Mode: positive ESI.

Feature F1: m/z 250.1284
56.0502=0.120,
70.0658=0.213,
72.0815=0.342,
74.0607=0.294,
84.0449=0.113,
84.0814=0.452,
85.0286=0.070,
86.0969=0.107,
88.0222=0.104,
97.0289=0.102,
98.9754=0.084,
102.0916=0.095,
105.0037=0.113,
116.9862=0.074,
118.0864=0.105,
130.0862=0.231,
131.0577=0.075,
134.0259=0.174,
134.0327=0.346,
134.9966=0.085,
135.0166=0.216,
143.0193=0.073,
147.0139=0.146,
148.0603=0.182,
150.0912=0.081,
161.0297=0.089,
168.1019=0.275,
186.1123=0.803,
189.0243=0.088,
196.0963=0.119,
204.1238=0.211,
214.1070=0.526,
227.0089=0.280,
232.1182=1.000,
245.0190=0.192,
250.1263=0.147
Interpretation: Ion C10H20NO6+, likely [M+H]+ of C10H19NO6; structure open. (p = 0.84). Observed at 0.3 min.
Peaks:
  m/z 56.0502 C3H6N+
  m/z 70.0658 C4H8N+
  m/z 72.0815 C4H10N+
  m/z 74.0607 C3H8NO+
  m/z 84.0449 C4H6NO+
  m/z 84.0814 C5H10N+
  m/z 85.0286 C4H5O2+
  m/z 86.0969 C5H12N+
  m/z 97.0289 C5H5O2+
  m/z 102.0916 C5H12NO+
  m/z 118.0864 C5H12NO2+
  m/z 130.0862 C6H12NO2+
  m/z 148.0603 C5H10NO4+
  m/z 150.0912 C9H12NO+
  m/z 168.1019 C9H14NO2+
  m/z 186.1123 C9H16NO3+
  m/z 196.0963 C10H14NO3+
  m/z 204.1238 C9H18NO4+
  m/z 214.1070 C10H16NO4+
  m/z 232.1182 C10H18NO5+
  m/z 250.1263 precursor
Possible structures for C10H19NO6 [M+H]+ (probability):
  CC(C)C(NCC(=O)C(O)C(O)CO)C(=O)O (6%)
  Conagenin, CC(O)C(C)C(O)C(=O)NC(C)(CO)C(=O)O (5%)
  not listed (89%)

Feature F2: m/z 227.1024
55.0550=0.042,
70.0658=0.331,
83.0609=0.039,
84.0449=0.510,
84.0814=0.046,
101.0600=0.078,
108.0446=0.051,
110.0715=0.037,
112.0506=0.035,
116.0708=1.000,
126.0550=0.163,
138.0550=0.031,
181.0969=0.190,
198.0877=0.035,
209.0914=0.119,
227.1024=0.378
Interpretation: Tentative: PyroGlu-Pro (C10H14N2O4, [M+H]+), O=C1CCC(C(=O)N2CCCC2C(=O)O)N1, or a close isomer. (Organic acids and derivatives / Carboxylic acids and derivatives). Observed at 0.4 min.
Peaks:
  m/z 70.0658 C4H8N+
  m/z 84.0449 C4H6NO+
  m/z 84.0814 C5H10N+
  m/z 116.0708 C5H10NO2+
  m/z 126.0550 C6H8NO2+
  m/z 138.0550 C7H8NO2+
  m/z 181.0969 C9H13N2O2+
  m/z 209.0914 C10H13N2O3+
  m/z 227.1024 precursor

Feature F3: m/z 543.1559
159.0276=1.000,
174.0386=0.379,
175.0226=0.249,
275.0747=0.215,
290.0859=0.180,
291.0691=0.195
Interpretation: No annotation. Observed at 0.4 min.

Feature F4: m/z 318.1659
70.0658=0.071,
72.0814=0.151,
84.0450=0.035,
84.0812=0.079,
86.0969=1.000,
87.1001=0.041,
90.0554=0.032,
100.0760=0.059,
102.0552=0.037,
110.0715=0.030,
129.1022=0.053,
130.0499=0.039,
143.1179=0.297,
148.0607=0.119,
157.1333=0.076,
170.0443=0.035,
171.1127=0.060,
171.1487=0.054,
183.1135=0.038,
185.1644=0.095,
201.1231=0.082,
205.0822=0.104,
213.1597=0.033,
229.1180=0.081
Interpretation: Ion C13H24N3O6+, likely [M+H]+ of C13H23N3O6; structure open. Likely class: Polypeptides. (p = 0.97). Observed at 0.5 min.
Peaks:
  m/z 70.0658 C4H8N+
  m/z 72.0814 C4H10N+
  m/z 84.0812 C5H10N+
  m/z 86.0969 C5H12N+
  m/z 100.0760 C5H10NO+
  m/z 129.1022 C6H13N2O+
  m/z 143.1179 C7H15N2O+
  m/z 148.0607 C5H10NO4+
  m/z 157.1333 C8H17N2O+
  m/z 171.1127 C8H15N2O2+
  m/z 171.1487 C9H19N2O+
  m/z 185.1644 C10H21N2O+
  m/z 201.1231 C9H17N2O3+
  m/z 205.0822 C7H13N2O5+
  m/z 229.1180 C10H17N2O4+

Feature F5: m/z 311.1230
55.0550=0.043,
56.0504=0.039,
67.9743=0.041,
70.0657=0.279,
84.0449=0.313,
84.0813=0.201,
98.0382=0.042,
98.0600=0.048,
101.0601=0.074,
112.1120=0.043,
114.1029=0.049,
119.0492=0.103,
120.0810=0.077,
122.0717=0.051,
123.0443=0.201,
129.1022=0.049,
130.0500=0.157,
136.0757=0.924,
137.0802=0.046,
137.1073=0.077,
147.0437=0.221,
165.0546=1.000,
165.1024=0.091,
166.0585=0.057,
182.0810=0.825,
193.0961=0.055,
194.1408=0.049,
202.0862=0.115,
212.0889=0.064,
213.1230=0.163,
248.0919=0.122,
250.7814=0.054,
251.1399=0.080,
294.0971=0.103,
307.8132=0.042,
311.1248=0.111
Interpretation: C14H18N2O6, [M+H]+: Glutamyltyrosine or an isomer (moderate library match). NC(CCC(O)=NC(Cc1ccc(O)cc1)C(=O)O)C(=O)O. Class: Carboxylic acids and derivatives. Observed at 0.5 min.
Peaks:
  m/z 84.0449 C4H6NO+
  m/z 119.0492 C8H7O+
  m/z 123.0443 C7H7O2+
  m/z 130.0500 C5H8NO3+
  m/z 136.0757 C8H10NO+
  m/z 147.0437 C9H7O2+
  m/z 165.0546 C9H9O3+
  m/z 182.0810 C9H12NO3+
  m/z 202.0862 C12H12NO2+
  m/z 248.0919 C13H14NO4+
  m/z 294.0971 C14H16NO6+
  m/z 311.1248 precursor

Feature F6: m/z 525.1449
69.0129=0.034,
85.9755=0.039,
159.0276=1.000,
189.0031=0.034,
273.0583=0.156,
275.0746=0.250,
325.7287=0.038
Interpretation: Unknown. Observed at 0.5 min.

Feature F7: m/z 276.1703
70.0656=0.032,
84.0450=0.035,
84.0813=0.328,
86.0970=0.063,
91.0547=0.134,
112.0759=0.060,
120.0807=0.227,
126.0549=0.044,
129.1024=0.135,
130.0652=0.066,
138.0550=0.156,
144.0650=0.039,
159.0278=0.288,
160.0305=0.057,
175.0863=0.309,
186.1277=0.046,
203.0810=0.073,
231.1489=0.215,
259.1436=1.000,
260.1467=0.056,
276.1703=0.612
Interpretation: Ion formula C15H22N3O2+; adduct and structure open. Likely class: Carboxylic acids and derivatives. (p = 1.00). Observed at 0.6 min.
Peaks:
  m/z 84.0813 C5H10N+
  m/z 86.0970 C5H12N+
  m/z 91.0547 C7H7+
  m/z 112.0759 C6H10NO+
  m/z 120.0807 C8H10N+
  m/z 126.0549 C6H8NO2+
  m/z 129.1024 C6H13N2O+
  m/z 130.0652 C9H8N+
  m/z 138.0550 C7H8NO2+
  m/z 175.0863 C10H11N2O+
  m/z 186.1277 C13H16N+
  m/z 203.0810 C11H11N2O2+
  m/z 231.1489 C14H19N2O+
  m/z 259.1436 C15H19N2O2+
  m/z 276.1703 precursor
Possible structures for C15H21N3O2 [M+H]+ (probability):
  3-(4-aminobutyl)-6-benzylpiperazine-2,5-dione, NCCCCC1NC(=O)C(Cc2ccccc2)NC1=O (41%)
  not listed (59%)

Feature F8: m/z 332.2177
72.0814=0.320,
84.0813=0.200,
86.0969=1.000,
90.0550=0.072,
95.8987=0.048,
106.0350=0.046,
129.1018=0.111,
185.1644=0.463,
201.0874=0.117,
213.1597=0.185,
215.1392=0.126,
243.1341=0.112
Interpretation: Ion C15H30N3O5+, likely [M+H]+ of C15H29N3O5; structure open. (p = 0.96). Observed at 0.6 min.
Peaks:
  m/z 72.0814 C4H10N+
  m/z 84.0813 C5H10N+
  m/z 86.0969 C5H12N+
  m/z 90.0550 C3H8NO2+
  m/z 129.1018 C6H13N2O+
  m/z 185.1644 C10H21N2O+
  m/z 201.0874 C8H13N2O4+
  m/z 213.1597 C11H21N2O2+
  m/z 215.1392 C10H19N2O3+
  m/z 243.1341 C11H19N2O4+
Possible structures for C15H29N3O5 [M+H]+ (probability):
  Leu-Val-Thr, CC(C)CC(N)C(=O)NC(C(=O)NC(C(=O)O)C(C)O)C(C)C (9%)
  Ile-Val-Thr, CCC(C)C(N)C(=O)NC(C(=O)NC(C(=O)O)C(C)O)C(C)C (3%)
  not listed (88%)

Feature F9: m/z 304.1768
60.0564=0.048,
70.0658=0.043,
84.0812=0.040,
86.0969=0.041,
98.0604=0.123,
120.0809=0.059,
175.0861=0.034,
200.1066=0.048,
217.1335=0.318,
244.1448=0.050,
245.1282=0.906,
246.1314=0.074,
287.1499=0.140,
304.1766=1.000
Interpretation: Ion formula C15H22N5O2+; adduct and structure open. Likely class: Carboxylic acids and derivatives. (p = 1.00). Observed at 0.7 min.
Peaks:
  m/z 70.0658 C4H8N+
  m/z 84.0812 C5H10N+
  m/z 86.0969 C5H12N+
  m/z 98.0604 C5H8NO+
  m/z 120.0809 C8H10N+
  m/z 200.1066 C13H14NO+
  m/z 217.1335 C13H17N2O+
  m/z 244.1448 C14H18N3O+
  m/z 245.1282 C14H17N2O2+
  m/z 287.1499 C15H19N4O2+
  m/z 304.1766 precursor

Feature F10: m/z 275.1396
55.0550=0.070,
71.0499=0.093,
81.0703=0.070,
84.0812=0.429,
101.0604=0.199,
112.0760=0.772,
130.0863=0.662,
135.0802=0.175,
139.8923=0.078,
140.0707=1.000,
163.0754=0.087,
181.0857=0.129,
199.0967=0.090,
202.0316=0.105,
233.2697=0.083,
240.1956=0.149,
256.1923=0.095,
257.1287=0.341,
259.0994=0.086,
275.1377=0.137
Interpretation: Ion C15H19N2O3+, likely [M+H]+ of C15H18N2O3; structure open. (p = 0.93). Observed at 2.4 min.
Peaks:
  m/z 55.0550 C4H7+
  m/z 71.0499 C4H7O+
  m/z 81.0703 C6H9+
  m/z 84.0812 C5H10N+
  m/z 101.0604 C5H9O2+
  m/z 112.0760 C6H10NO+
  m/z 130.0863 C6H12NO2+
  m/z 135.0802 C9H11O+
  m/z 140.0707 C7H10NO2+
  m/z 163.0754 C10H11O2+
  m/z 181.0857 C10H13O3+
  m/z 257.1287 C15H17N2O2+
  m/z 275.1377 precursor
Possible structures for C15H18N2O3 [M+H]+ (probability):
  O=C(O)CCCCNCC(=O)c1c[nH]c2ccccc12 (in silico) (10%)
  not listed (90%)

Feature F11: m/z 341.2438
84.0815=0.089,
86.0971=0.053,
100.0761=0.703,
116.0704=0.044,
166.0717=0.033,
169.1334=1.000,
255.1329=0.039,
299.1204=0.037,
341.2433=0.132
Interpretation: Ion formula C18H33N2O4+; adduct and structure open. (p = 0.96). Observed at 2.5 min.
Peaks:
  m/z 84.0815 C5H10N+
  m/z 86.0971 C5H12N+
  m/z 100.0761 C5H10NO+
  m/z 116.0704 C5H10NO2+
  m/z 169.1334 C9H17N2O+
  m/z 341.2433 precursor

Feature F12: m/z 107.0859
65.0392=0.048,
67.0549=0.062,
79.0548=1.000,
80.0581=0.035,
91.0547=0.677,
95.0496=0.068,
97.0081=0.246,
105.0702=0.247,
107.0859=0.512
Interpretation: Ion formula C8H11+; adduct and structure open. (p = 1.00). Observed at 2.6 min.
Peaks:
  m/z 65.0392 C5H5+
  m/z 67.0549 C5H7+
  m/z 79.0548 C6H7+
  m/z 91.0547 C7H7+
  m/z 107.0859 precursor
Possible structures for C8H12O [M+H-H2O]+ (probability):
  2,5-dimethylcyclohexa-2,4-dien-1-ol, CC1=CC=C(C)C(O)C1 (7%)
  1,5-dimethylcyclohexa-2,4-dien-1-ol, CC1=CC=CC(C)(O)C1 (6%)
  1,4-dimethylcyclohexa-2,4-dien-1-ol, CC1=CCC(C)(O)C=C1 (5%)
  not listed (82%)

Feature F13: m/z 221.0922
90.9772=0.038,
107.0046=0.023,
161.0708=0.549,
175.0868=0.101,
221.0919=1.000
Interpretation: Ion C11H13N2O3+, likely [M+H]+ of C11H12N2O3; structure open. (p = 0.97). Observed at 2.6 min.
Peaks:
  m/z 161.0708 C9H9N2O+
  m/z 175.0868 C10H11N2O+
  m/z 221.0919 precursor

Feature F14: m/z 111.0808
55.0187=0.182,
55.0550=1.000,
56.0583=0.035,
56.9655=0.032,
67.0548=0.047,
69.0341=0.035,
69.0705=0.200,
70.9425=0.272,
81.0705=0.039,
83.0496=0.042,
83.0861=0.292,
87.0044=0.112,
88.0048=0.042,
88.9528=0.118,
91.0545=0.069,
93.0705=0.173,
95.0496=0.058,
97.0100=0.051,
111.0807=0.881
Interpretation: Ion formula C7H11O+; adduct and structure open. (p = 0.98). Observed at 2.7 min.
Peaks:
  m/z 55.0187 C3H3O+
  m/z 55.0550 C4H7+
  m/z 67.0548 C5H7+
  m/z 69.0705 C5H9+
  m/z 83.0496 C5H7O+
  m/z 83.0861 C6H11+
  m/z 93.0705 C7H9+
  m/z 95.0496 C6H7O+
  m/z 111.0807 precursor

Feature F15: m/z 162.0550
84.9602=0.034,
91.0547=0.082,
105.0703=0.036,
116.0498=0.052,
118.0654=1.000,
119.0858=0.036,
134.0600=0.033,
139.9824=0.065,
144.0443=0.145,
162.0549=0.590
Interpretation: Level 2: Indole-3-carboxylic acid | C9H7NO2 | [M+H]+ | O=C(O)c1c[nH]c2ccccc12. (Organoheterocyclic compounds / Indoles and derivatives). Observed at 2.9 min.
Peaks:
  m/z 91.0547 C7H7+
  m/z 116.0498 C8H6N+
  m/z 118.0654 C8H8N+
  m/z 134.0600 C8H8NO+
  m/z 144.0443 C9H6NO+
  m/z 162.0549 precursor

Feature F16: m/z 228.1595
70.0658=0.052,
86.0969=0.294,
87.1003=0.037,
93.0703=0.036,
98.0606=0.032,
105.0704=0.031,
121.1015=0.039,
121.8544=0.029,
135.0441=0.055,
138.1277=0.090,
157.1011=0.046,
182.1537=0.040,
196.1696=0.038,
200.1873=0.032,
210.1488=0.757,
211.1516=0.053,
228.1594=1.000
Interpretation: Ion formula C12H22NO3+; adduct and structure open. (p = 0.99). Observed at 3.0 min.
Peaks:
  m/z 70.0658 C4H8N+
  m/z 86.0969 C5H12N+
  m/z 93.0703 C7H9+
  m/z 98.0606 C5H8NO+
  m/z 105.0704 C8H9+
  m/z 121.1015 C9H13+
  m/z 138.1277 C9H16N+
  m/z 157.1011 C12H13+
  m/z 182.1537 C11H20NO+
  m/z 210.1488 C12H20NO2+
  m/z 228.1594 precursor

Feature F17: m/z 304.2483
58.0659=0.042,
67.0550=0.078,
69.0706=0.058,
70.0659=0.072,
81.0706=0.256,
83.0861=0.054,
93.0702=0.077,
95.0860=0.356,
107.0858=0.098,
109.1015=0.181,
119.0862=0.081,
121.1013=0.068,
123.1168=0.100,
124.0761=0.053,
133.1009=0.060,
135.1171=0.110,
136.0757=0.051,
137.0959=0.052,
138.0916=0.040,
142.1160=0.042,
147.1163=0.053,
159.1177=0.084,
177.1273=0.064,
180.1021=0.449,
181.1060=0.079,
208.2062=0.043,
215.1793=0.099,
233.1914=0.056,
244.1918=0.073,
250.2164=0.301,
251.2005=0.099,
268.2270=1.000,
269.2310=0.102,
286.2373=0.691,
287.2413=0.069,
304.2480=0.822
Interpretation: Ion C16H34NO4+, likely [M+H]+ of C16H33NO4; structure open. (p = 0.96). Observed at 3.1 min.
Peaks:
  m/z 58.0659 C3H8N+
  m/z 67.0550 C5H7+
  m/z 69.0706 C5H9+
  m/z 70.0659 C4H8N+
  m/z 81.0706 C6H9+
  m/z 83.0861 C6H11+
  m/z 93.0702 C7H9+
  m/z 95.0860 C7H11+
  m/z 107.0858 C8H11+
  m/z 109.1015 C8H13+
  m/z 119.0862 C9H11+
  m/z 121.1013 C9H13+
  m/z 123.1168 C9H15+
  m/z 124.0761 C7H10NO+
  m/z 133.1009 C10H13+
  m/z 135.1171 C10H15+
  m/z 136.0757 C8H10NO+
  m/z 137.0959 C9H13O+
  m/z 147.1163 C11H15+
  m/z 159.1177 C12H15+
  m/z 208.2062 C14H26N+
  m/z 215.1793 C16H23+
  m/z 244.1918 C13H26NO3+
  m/z 250.2164 C16H28NO+
  m/z 251.2005 C16H27O2+
  m/z 268.2270 C16H30NO2+
  m/z 286.2373 C16H32NO3+
  m/z 304.2480 precursor

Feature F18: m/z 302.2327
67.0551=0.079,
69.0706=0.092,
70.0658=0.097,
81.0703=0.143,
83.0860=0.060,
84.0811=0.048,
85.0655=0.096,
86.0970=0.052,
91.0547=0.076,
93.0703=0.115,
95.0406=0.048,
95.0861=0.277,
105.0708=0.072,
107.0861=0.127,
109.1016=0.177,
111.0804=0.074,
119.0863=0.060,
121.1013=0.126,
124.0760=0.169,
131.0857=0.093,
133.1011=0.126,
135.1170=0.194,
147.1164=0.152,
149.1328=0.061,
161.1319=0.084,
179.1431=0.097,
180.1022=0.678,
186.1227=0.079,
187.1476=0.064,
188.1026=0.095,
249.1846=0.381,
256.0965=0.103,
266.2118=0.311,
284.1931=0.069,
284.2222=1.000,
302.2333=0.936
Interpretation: Best ion formula, uncertain: C16H32NO4+. (p = 0.78). Observed at 3.1 min.
Peaks:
  m/z 67.0551 C5H7+
  m/z 69.0706 C5H9+
  m/z 70.0658 C4H8N+
  m/z 81.0703 C6H9+
  m/z 83.0860 C6H11+
  m/z 84.0811 C5H10N+
  m/z 85.0655 C5H9O+
  m/z 86.0970 C5H12N+
  m/z 91.0547 C7H7+
  m/z 93.0703 C7H9+
  m/z 95.0861 C7H11+
  m/z 105.0708 C8H9+
  m/z 107.0861 C8H11+
  m/z 109.1016 C8H13+
  m/z 111.0804 C7H11O+
  m/z 119.0863 C9H11+
  m/z 121.1013 C9H13+
  m/z 124.0760 C7H10NO+
  m/z 131.0857 C10H11+
  m/z 133.1011 C10H13+
  m/z 135.1170 C10H15+
  m/z 147.1164 C11H15+
  m/z 149.1328 C11H17+
  m/z 161.1319 C12H17+
  m/z 187.1476 C14H19+
  m/z 249.1846 C16H25O2+
  m/z 266.2118 C16H28NO2+
  m/z 284.2222 C16H30NO3+
  m/z 302.2333 precursor

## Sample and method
Source: Rattus norvegicus
Instrument: Q Exactive
Preparation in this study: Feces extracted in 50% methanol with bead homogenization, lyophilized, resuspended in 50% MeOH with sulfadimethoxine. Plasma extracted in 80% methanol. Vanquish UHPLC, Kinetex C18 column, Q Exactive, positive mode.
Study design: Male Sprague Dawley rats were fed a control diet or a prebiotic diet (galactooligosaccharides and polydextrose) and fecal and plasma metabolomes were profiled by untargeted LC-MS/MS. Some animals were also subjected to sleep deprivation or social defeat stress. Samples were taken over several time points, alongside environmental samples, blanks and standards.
Run details: method: C18 reverse phase, positive mode, Q Exactive; material: feces; time: time point 4; strain: Sprague Dawley; sleep: sleep deprivation; extract: methanol-water methanol-water (1:1); latitude and longitude as deposited: 42.06 N, 87.67 W; treatment: control diet
Project: ONR Primary - Stool and Plasma
